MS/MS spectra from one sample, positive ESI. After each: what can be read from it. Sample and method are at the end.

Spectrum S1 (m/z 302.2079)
• 86.0967=29% [C5H12N+]
• 87.0998=3%
• 118.0859=8% [C5H12NO2+]
• 129.1035=2%
• 143.1185=13% [C7H15N2O+]
• 157.1344=59% [C8H17N2O+]
• 158.1371=6%
• 171.1135=21% [C8H15N2O2+]
• 185.1293=100% [C9H17N2O2+]
• 186.1306=10%
• 201.1251=2%
• 231.1710=12% [C11H23N2O3+ (loss of C3H5NO)]
• 284.1983=3%
• 302.2058=27% [C14H28N3O4+ precursor]
Interpretation: Likely formula C14H27N3O4 ([M+H]+, ion C14H28N3O4+). Confidence 1.00. Elutes at 2.3 min.
Candidates for C14H27N3O4 [M+H]+, with the chance of each: Ala-Leu-Val, CC(C)CC(NC(=O)C(C)N)C(=O)NC(C(=O)O)C(C)C (0.18); Ala-Ile-Val, CCC(C)C(NC(=O)C(C)N)C(=O)NC(C(=O)O)C(C)C (0.09); Ala-Val-Leu, CC(C)CC(NC(=O)C(NC(=O)C(C)N)C(C)C)C(=O)O (0.03); not listed (0.70)

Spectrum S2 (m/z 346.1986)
• 86.0964=100% [C5H12N+]
• 110.0724=18% [C5H8N3+]
• 120.0820=14% [C8H10N+]
• 129.1022=12% [C6H13N2O+]
• 132.1024=26% [C6H14NO2+]
• 136.0767=20% [C8H10NO+]
• 147.1119=16% [C6H15N2O2+]
• 187.1065=45%
• 201.1243=50% [C9H17N2O3+]
• 214.1209=24%
• 215.1071=64% [C14H15O2+]
• 228.1336=16% [C10H18N3O3+]
• 229.1200=46% [C10H17N2O4+]
• 247.1291=68% [C10H19N2O5+ (loss of C5H9NO)]
• 328.1878=13% [C15H26N3O5+ (loss of H2O)]
• 341.1920=12%
• 344.2144=18%
• 346.1989=88% [C15H28N3O6+ precursor]
Interpretation: Likely formula C15H27N3O6 ([M+H]+, ion C15H28N3O6+). Confidence 0.96. Elutes at 2.3 min.

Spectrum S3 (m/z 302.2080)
• 84.0799=3%
• 86.0963=26% [C5H12N+]
• 118.0868=11% [C5H12NO2+]
• 120.0811=3%
• 129.1031=3%
• 132.1036=4%
• 143.1192=6% [C7H15N2O+]
• 147.1131=2%
• 157.1340=54% [C8H17N2O+]
• 158.1379=6%
• 171.1132=17% [C8H15N2O2+]
• 185.1291=100% [C9H17N2O2+]
• 186.1337=10%
• 201.1269=2%
• 231.1696=10% [C11H23N2O3+ (loss of C3H5NO)]
• 284.1977=3%
• 300.1939=2%
• 302.2091=26% [C14H28N3O4+ precursor]
Interpretation: Likely formula C14H27N3O4 ([M+H]+, ion C14H28N3O4+). Confidence 1.00. Elutes at 2.3 min.
Candidates for C14H27N3O4 [M+H]+, with the chance of each: Ala-Leu-Val, CC(C)CC(NC(=O)C(C)N)C(=O)NC(C(=O)O)C(C)C (0.18); Ala-Ile-Val, CCC(C)C(NC(=O)C(C)N)C(=O)NC(C(=O)O)C(C)C (0.09); Ala-Val-Leu, CC(C)CC(NC(=O)C(NC(=O)C(C)N)C(C)C)C(=O)O (0.03); not listed (0.70)

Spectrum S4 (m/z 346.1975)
• 86.0960=66% [C5H12N+]
• 118.0880=16%
• 120.0813=13% [C8H10N+]
• 129.1040=31%
• 132.1037=35% [C6H14NO2+]
• 143.1168=19%
• 156.1022=19% [C8H14NO2+]
• 169.0998=13%
• 187.1099=57%
• 201.1250=60% [C9H17N2O3+]
• 212.0903=13%
• 215.1042=88% [C9H15N2O4+]
• 229.1212=48%
• 233.1244=17%
• 247.1294=34% [C10H19N2O5+ (loss of C5H9NO)]
• 336.2047=15%
• 344.2280=14%
• 346.1976=100% [C15H28N3O6+ precursor]
Interpretation: Likely formula C15H27N3O6 ([M+H]+, ion C15H28N3O6+). Confidence 0.94. Elutes at 2.4 min.

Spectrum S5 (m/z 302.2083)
• 86.0963=43% [C5H12N+]
• 118.0873=7% [C5H12NO2+]
• 120.0830=8%
• 129.1004=5%
• 132.1010=4%
• 143.1188=5% [C7H15N2O+]
• 157.1344=66% [C8H17N2O+]
• 158.1375=6%
• 171.1127=15% [C8H15N2O2+]
• 185.1291=100% [C9H17N2O2+]
• 186.1330=7%
• 203.1402=5% [C9H19N2O3+ (loss of C5H9NO)]
• 231.1722=13% [C11H23N2O3+ (loss of C3H5NO)]
• 244.1674=5%
• 287.1395=3%
• 300.1950=5%
• 300.7066=3%
• 302.2086=28% [C14H28N3O4+ precursor]
Interpretation: Likely formula C14H27N3O4 ([M+H]+, ion C14H28N3O4+). Confidence 0.98. Elutes at 2.4 min.
Candidates for C14H27N3O4 [M+H]+, with the chance of each: Ala-Leu-Val, CC(C)CC(NC(=O)C(C)N)C(=O)NC(C(=O)O)C(C)C (0.18); Ala-Ile-Val, CCC(C)C(NC(=O)C(C)N)C(=O)NC(C(=O)O)C(C)C (0.09); Ala-Val-Leu, CC(C)CC(NC(=O)C(NC(=O)C(C)N)C(C)C)C(=O)O (0.03); not listed (0.70)

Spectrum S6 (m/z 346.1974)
• 84.0456=16% [C4H6NO+]
• 84.0797=26% [C5H10N+]
• 86.0969=79% [C5H12N+]
• 104.0539=14%
• 116.0702=19% [C5H10NO2+]
• 129.1022=35% [C6H13N2O+]
• 132.1034=18% [C6H14NO2+]
• 136.0776=26%
• 141.1059=20%
• 143.1198=14%
• 183.1150=15%
• 187.1076=54% [C8H15N2O3+]
• 201.1253=75% [C9H17N2O3+]
• 215.1040=100% [C9H15N2O4+]
• 229.1210=63%
• 244.1612=19%
• 247.1306=60% [C10H19N2O5+ (loss of C5H9NO)]
• 346.1970=69% [C15H28N3O6+ precursor]
Interpretation: Likely formula C15H27N3O6 ([M+H]+, ion C15H28N3O6+). Confidence 0.95. Elutes at 2.4 min.

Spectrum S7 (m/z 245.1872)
• 86.0966=100% [C5H12N+]
• 87.1000=5%
• 132.1013=5% [C6H14NO2+]
• 147.1152=3%
• 180.1023=5%
• 198.1106=3%
• 199.1807=7% [C11H23N2O+ (loss of CH2O2)]
• 226.1114=2%
• 245.1865=100% [C12H25N2O3+ precursor]
Interpretation: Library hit: Leucylleucine; C12H24N2O3; [M+H]+; CC(C)CC(N)C(=O)NC(CC(C)C)C(=O)O. Ambiguous: H-Leu-Ile-OH (CCC(C)C(NC(=O)C(N)CC(C)C)C(=O)O) fits too. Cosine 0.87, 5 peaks. Elutes at 2.4 min.

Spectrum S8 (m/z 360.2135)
• 86.0967=67% [C5H12N+]
• 116.0706=19% [C5H10NO2+]
• 118.0882=11%
• 120.0814=31% [C8H10N+]
• 126.0920=11% [C7H12NO+]
• 129.1040=10% [C6H13N2O+]
• 140.1073=10% [C8H14NO+]
• 183.1139=17% [C9H15N2O2+]
• 201.1269=25% [C14H17O+]
• 215.1372=33%
• 229.1188=55% [C10H17N2O4+]
• 231.1720=15% [C11H23N2O3+]
• 243.1350=100% [C11H19N2O4+]
• 244.1372=13%
• 247.1088=10% [C13H15N2O3+]
• 247.1308=16% [C10H19N2O5+]
• 358.2073=13%
• 360.2122=90%
Interpretation: Likely formula C16H29N3O6 ([M+H]+, ion C16H30N3O6+). Confidence 0.92. Elutes at 2.4 min.

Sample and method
Organism or sample type: Mus musculus
Mass spectrometer: maXis
Material: feces
Method: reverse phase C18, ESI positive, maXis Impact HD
Extract: ethanol-water (9:1)
Dataset: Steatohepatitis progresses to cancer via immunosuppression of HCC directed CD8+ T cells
